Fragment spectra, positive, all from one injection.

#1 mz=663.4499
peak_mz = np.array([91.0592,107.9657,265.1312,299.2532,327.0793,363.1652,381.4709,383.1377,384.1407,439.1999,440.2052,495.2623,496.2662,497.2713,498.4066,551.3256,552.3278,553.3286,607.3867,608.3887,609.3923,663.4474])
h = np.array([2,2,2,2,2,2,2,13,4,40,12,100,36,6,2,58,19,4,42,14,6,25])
annotation = ["","","","","","","","C22H24O4P+","","C26H32O4P+","","C30H40O4P+","","","","C34H48O4P+","","","C38H56O4P+ (loss of C4H8)","","","C42H64O4P+ (precursor)"]
Interpretation: Composition C42H64O4P+; not identified further. Likely class: Organic phosphoric acids and derivatives. (p = 0.95). Elutes at 9.5 min.

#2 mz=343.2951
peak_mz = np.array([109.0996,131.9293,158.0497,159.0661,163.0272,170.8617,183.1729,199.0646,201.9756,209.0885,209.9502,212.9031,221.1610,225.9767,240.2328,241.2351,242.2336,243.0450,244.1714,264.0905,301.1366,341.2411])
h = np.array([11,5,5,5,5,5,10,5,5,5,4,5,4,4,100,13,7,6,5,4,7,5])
annotation = ["C8H13+","","","","","","C12H23O+","","","","","","","","C15H30NO+","","","","","","",""]
Interpretation: Composition C19H39N2O3+; not identified further. Likely class: Carboxylic acids and derivatives. (p = 0.98). Elutes at 5.4 min.

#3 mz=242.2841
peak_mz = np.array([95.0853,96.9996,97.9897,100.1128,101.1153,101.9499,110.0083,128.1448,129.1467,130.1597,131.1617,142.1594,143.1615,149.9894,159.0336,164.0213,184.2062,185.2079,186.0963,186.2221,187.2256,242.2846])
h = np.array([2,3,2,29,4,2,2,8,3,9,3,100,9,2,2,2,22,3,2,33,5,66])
annotation = ["","","","C6H14N+","","","","","","C8H20N+","","C9H20N+","","","","","C12H26N+ (loss of C4H10)","","","C12H28N+ (loss of C4H8)","","C16H36N+ (precursor)"]
Interpretation: C16H36N, seen as [M]+; assigned to Tetrabutylammonium, CCCC[N+](CCCC)(CCCC)CCCC. Likely class: Organonitrogen compounds. (p = 0.94). Elutes at 5.0 min.
Chance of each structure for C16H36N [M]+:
- Tetrabutylammonium, CCCC[N+](CCCC)(CCCC)CCCC, p=0.94
- not listed, p=0.06

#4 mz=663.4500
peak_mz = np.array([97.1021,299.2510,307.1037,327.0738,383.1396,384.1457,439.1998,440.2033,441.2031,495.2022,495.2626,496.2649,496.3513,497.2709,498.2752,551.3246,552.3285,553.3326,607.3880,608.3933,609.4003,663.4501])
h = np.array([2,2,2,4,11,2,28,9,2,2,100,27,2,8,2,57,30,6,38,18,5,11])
annotation = ["","","","","C22H24O4P+","","C26H32O4P+","","","","C30H40O4P+","","","","","C34H48O4P+","","","C38H56O4P+ (loss of C4H8)","","C38H58O4P+ (loss of C4H6)","C42H64O4P+ (precursor)"]
Interpretation: Level 2: Tris(2,4-di-tert-butylphenyl)phosphate | C42H63O4P | [M+H]+ | CC(C)(C)c1ccc(OP(=O)(Oc2ccc(C(C)(C)C)cc2C(C)(C)C)Oc2ccc(C(C)(C)C)cc2C(C)(C)C)c(C(C)(C)C)c1. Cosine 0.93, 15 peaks. Elutes at 9.5 min.

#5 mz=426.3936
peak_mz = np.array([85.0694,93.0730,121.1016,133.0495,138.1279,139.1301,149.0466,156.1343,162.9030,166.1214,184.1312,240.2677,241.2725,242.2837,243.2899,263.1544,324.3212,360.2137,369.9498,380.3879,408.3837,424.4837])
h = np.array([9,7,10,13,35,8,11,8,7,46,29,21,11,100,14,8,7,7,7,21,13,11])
annotation = ["","","C9H13+","","C9H16N+","","","","","C10H16NO+","C10H18NO2+","C16H34N+","","C16H36N+","","","","","","C25H50NO+ (loss of CH2O2)","C26H50NO2+ (loss of H2O)",""]
Interpretation: Likely formula C26H51NO3 ([M+H]+, ion C26H52NO3+). (p = 0.98). Elutes at 9.0 min.
Chance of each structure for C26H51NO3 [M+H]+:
- CCCCCCCCCCCCCCCCNC(=O)CCCCCCCCC(=O)O (in silico), p=0.15
- not listed, p=0.85

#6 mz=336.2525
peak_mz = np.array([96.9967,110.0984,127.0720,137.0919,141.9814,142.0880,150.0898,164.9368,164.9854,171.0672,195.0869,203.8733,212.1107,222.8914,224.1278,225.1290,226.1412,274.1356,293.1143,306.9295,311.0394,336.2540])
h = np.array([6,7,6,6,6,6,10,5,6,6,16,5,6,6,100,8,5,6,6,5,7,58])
annotation = ["","","","","","","C9H12NO+","","","","","","","","C12H18NO3+","","","","","","","C20H34NO3+ (precursor)"]
Interpretation: Composition C20H34NO3+; not identified further. (p = 0.96). Elutes at 8.2 min.

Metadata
The study covers: Homo sapiens, Rattus norvegicus
Acquired on: maXis
Preparation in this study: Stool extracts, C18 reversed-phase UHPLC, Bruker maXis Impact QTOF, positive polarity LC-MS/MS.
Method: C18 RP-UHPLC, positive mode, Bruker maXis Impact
Material: stool
Study: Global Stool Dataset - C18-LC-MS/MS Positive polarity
Keywords: Stool
